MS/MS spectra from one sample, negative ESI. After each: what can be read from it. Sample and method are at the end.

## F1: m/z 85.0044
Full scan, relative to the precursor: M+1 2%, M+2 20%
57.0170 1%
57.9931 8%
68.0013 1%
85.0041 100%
Ion C2HN2O2-, likely [M-H]- of C2H2N2O2; structure open. (p = 0.94). Observed at 34 s. Collision energy 35.
Candidates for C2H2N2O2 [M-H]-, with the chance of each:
1-cyano-N-hydroxyformamide, N#CC(=O)NO, p=0.14
other, p=0.86
Peak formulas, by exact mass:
57.9931 = CNO2- (HCN lost)
68.0013 = C2N2O-•
85.0041 = C2HN2O2- precursor

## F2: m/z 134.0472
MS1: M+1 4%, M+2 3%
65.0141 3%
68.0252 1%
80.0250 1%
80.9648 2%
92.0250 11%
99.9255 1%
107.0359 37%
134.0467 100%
[M-H]- of Adenine (C5H5N5); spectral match. Nc1ncnc2[nH]cnc12 No standard was run, so an isomer is possible. (Organoheterocyclic compounds > Imidazopyrimidines). Observed at 28 s. Collision energy 35.
Peak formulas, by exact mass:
65.0141 = C3HN2- (C2H3N3 lost)
80.0250 = C3H2N3- (C2H2N2 lost)
92.0250 = C4H2N3- (CH2N2 lost)
107.0359 = C4H3N4- (HCN lost)
134.0467 = C5H4N5- precursor

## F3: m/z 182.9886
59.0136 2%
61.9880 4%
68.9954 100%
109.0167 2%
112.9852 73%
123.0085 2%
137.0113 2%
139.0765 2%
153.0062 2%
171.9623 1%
Ion formula C3HF6O2-; adduct and structure open. Likely class: Organooxygen compounds. (p = 0.99). Observed at 32 s. Collision energy 35.
Peak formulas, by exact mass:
68.9954 = CF3-
112.9852 = C2F3O2- (CHF3 lost)

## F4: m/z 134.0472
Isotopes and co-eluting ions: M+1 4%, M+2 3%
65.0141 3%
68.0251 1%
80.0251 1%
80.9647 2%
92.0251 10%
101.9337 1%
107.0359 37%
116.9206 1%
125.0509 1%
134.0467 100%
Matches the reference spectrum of Adenine. Formula C5H5N5, ion [M-H]-, structure Nc1ncnc2[nH]cnc12. Stereochemistry is not determined. Observed at 38 s. Collision energy 35.
Peak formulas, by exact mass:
65.0141 = C3HN2- (C2H3N3 lost)
80.0251 = C3H2N3- (C2H2N2 lost)
92.0251 = C4H2N3- (CH2N2 lost)
107.0359 = C4H3N4- (HCN lost)
134.0467 = C5H4N5- precursor

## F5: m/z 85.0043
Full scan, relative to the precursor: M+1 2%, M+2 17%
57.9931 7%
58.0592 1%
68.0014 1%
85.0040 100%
Ion C2HN2O2-, likely [M-H]- of C2H2N2O2; structure open. (p = 0.93). Observed at 30 s. Collision energy 35.
Candidates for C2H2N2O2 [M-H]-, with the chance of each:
1-cyano-N-hydroxyformamide, N#CC(=O)NO, p=0.10
other, p=0.90
Peak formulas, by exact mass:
57.9931 = CNO2- (HCN lost)
68.0014 = C2N2O-•
85.0040 = C2HN2O2- precursor

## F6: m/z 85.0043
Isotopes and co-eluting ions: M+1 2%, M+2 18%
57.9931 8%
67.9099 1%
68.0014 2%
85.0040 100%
Ion C2HN2O2-, likely [M-H]- of C2H2N2O2; structure open. (p = 0.99). Observed at 39 s. Collision energy 35.
Candidates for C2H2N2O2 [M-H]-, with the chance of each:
1-cyano-N-hydroxyformamide, N#CC(=O)NO, p=0.30
Furoxan, [O-][n+]1ccno1, p=0.07
other, p=0.63
Peak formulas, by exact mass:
57.9931 = CNO2- (HCN lost)
68.0014 = C2N2O-•
85.0040 = C2HN2O2- precursor

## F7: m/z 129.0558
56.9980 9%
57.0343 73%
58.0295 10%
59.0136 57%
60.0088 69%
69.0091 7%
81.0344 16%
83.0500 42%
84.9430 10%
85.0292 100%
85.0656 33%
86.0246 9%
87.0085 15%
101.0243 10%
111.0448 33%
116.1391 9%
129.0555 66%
Ion formula C6H9O3-; adduct and structure open. (p = 1.00). Observed at 36 s. Collision energy 35.
Peak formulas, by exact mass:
56.9980 = C2HO2- (C4H8O lost)
57.0343 = C3H5O- (C3H4O2 lost)
59.0136 = C2H3O2- (C4H6O lost)
81.0344 = C5H5O- (CH4O2 lost)
83.0500 = C5H7O- (CH2O2 lost)
85.0292 = C4H5O2- (C2H4O lost)
85.0656 = C5H9O- (CO2 lost)
87.0085 = C3H3O3- (C3H6 lost)
101.0243 = C4H5O3- (C2H4 lost)
111.0448 = C6H7O2- (H2O lost)
129.0555 = C6H9O3- precursor

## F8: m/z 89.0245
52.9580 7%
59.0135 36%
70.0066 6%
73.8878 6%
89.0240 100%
Ion C3H5O3-, likely [M-H]- of C3H6O3; structure open. (p = 0.98). Observed at 46 s. Collision energy 35.
Candidates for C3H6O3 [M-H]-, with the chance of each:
3-hydroxypropionic acid, O=C(O)CCO, p=0.36
Methoxyacetic acid, COCC(=O)O, p=0.14
other, p=0.50
Peak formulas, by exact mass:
59.0135 = C2H3O2- (CH2O lost)
89.0240 = C3H5O3- precursor

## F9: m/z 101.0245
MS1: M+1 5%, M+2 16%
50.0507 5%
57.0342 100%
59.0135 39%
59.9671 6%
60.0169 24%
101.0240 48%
Ion formula C4H5O3-; adduct and structure open. (p = 1.00). Observed at 34 s. Collision energy 35.
Peak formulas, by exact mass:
57.0342 = C3H5O- (CO2 lost)
59.0135 = C2H3O2- (C2H2O lost)
101.0240 = C4H5O3- precursor

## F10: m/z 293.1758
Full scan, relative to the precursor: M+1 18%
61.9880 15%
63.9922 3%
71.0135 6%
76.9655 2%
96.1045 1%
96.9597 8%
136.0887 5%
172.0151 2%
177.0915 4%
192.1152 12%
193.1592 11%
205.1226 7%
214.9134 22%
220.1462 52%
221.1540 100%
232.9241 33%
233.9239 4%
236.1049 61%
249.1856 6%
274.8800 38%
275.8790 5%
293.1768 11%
Ion formula C17H25O4-; adduct and structure open. Likely class: Prenol lipids. (p = 1.00). Observed at 43 s. Collision energy 35.
Peak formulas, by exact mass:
71.0135 = C3H3O2-
177.0915 = C11H13O2-
192.1152 = C12H16O2-•
193.1592 = C13H21O-
205.1226 = C13H17O2- (C4H8O2 lost)
220.1462 = C14H20O2-•
221.1540 = C14H21O2- (C3H4O2 lost)
236.1049 = C13H16O4-•
249.1856 = C16H25O2- (CO2 lost)
293.1768 = C17H25O4- precursor

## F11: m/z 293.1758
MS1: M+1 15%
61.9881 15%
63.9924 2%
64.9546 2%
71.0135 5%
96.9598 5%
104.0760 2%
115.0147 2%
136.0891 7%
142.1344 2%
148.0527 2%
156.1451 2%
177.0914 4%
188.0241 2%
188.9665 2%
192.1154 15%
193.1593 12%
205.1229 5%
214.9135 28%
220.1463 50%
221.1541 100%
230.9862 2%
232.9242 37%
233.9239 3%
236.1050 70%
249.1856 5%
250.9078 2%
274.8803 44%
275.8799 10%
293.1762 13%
Ion formula C17H25O4-; adduct and structure open. Likely class: Prenol lipids. (p = 1.00). Observed at 30 s. Collision energy 35.
Peak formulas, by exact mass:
71.0135 = C3H3O2-
177.0914 = C11H13O2-
192.1154 = C12H16O2-•
193.1593 = C13H21O-
205.1229 = C13H17O2- (C4H8O2 lost)
220.1463 = C14H20O2-•
221.1541 = C14H21O2- (C3H4O2 lost)
236.1050 = C13H16O4-•
249.1856 = C16H25O2- (CO2 lost)
293.1762 = C17H25O4- precursor

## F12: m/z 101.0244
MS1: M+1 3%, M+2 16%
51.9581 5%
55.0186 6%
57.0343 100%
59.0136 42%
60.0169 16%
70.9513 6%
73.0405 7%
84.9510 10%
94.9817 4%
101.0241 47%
Ion formula C4H5O3-; adduct and structure open. (p = 1.00). Observed at 30 s. Collision energy 35.
Peak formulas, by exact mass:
55.0186 = C3H3O- (CH2O2 lost)
57.0343 = C3H5O- (CO2 lost)
59.0136 = C2H3O2- (C2H2O lost)
101.0241 = C4H5O3- precursor

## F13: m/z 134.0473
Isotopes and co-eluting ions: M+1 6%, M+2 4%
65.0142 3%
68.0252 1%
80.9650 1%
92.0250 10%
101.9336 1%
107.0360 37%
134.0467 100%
[M-H]- of C5H5N5: Adenine, Nc1nc[nH]c2ncnc1-2. (p = 0.95). Observed at 42 s. Collision energy 35.
Candidates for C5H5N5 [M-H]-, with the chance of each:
Adenine, Nc1nc[nH]c2ncnc1-2, p=0.95
other, p=0.05
Peak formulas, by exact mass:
65.0142 = C3HN2- (C2H3N3 lost)
92.0250 = C4H2N3- (CH2N2 lost)
107.0360 = C4H3N4- (HCN lost)
134.0467 = C5H4N5- precursor

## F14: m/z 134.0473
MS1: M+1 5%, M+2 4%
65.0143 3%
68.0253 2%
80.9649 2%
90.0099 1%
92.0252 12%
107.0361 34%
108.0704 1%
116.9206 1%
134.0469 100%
[M-H]- of C5H5N5: Adenine, Nc1nc[nH]c2ncnc1-2. (p = 0.95). Observed at 33 s. Collision energy 35.
Candidates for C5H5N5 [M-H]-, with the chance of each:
Adenine, Nc1nc[nH]c2ncnc1-2, p=0.95
other, p=0.05
Peak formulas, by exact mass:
65.0143 = C3HN2- (C2H3N3 lost)
92.0252 = C4H2N3- (CH2N2 lost)
107.0361 = C4H3N4- (HCN lost)
134.0469 = C5H4N5- precursor

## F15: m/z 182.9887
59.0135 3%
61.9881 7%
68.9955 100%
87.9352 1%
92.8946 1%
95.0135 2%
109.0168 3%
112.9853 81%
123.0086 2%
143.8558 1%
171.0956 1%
Ion formula C3HF6O2-; adduct and structure open. Likely class: Organooxygen compounds. (p = 0.99). Observed at 45 s. Collision energy 35.
Peak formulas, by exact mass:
68.9955 = CF3-
112.9853 = C2F3O2- (CHF3 lost)

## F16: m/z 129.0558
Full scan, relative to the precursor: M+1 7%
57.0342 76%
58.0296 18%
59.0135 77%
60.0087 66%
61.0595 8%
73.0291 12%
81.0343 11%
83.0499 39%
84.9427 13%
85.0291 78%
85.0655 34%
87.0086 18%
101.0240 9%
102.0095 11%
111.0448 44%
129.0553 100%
Ion formula C6H9O3-; adduct and structure open. (p = 1.00). Observed at 29 s. Collision energy 35.
Peak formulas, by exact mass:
57.0342 = C3H5O- (C3H4O2 lost)
59.0135 = C2H3O2- (C4H6O lost)
73.0291 = C3H5O2- (C3H4O lost)
81.0343 = C5H5O- (CH4O2 lost)
83.0499 = C5H7O- (CH2O2 lost)
85.0291 = C4H5O2- (C2H4O lost)
85.0655 = C5H9O- (CO2 lost)
87.0086 = C3H3O3- (C3H6 lost)
101.0240 = C4H5O3- (C2H4 lost)
111.0448 = C6H7O2- (H2O lost)
129.0553 = C6H9O3- precursor

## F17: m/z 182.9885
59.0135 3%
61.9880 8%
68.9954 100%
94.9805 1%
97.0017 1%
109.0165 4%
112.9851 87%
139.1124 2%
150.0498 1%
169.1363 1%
Ion formula C3HF6O2-; adduct and structure open. Likely class: Organooxygen compounds. (p = 0.99). Observed at 37 s. Collision energy 35.
Peak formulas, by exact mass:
68.9954 = CF3-
112.9851 = C2F3O2- (CHF3 lost)

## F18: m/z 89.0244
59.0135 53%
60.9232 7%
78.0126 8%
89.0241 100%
Ion C3H5O3-, likely [M-H]- of C3H6O3; structure open. (p = 0.98). Observed at 41 s. Collision energy 35.
Candidates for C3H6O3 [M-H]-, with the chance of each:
3-hydroxypropionic acid, O=C(O)CCO, p=0.36
Methoxyacetic acid, COCC(=O)O, p=0.14
3-(hydroxymethyl)oxiran-2-ol, OCC1OC1O, p=0.07
other, p=0.43
Peak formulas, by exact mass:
59.0135 = C2H3O2- (CH2O lost)
89.0241 = C3H5O3- precursor

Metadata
Organism: Homo sapiens
MS platform: Thermo Orbitrap Fusion Lumos Tribrid
Study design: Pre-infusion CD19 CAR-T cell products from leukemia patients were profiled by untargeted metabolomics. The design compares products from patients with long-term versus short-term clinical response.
Run details: clinical group: leukemia; material: pre-infusion CD19 CAR-T cells; method: HILIC negative mode; sample source: CAR-T cells; outcome: Long term responders
Title: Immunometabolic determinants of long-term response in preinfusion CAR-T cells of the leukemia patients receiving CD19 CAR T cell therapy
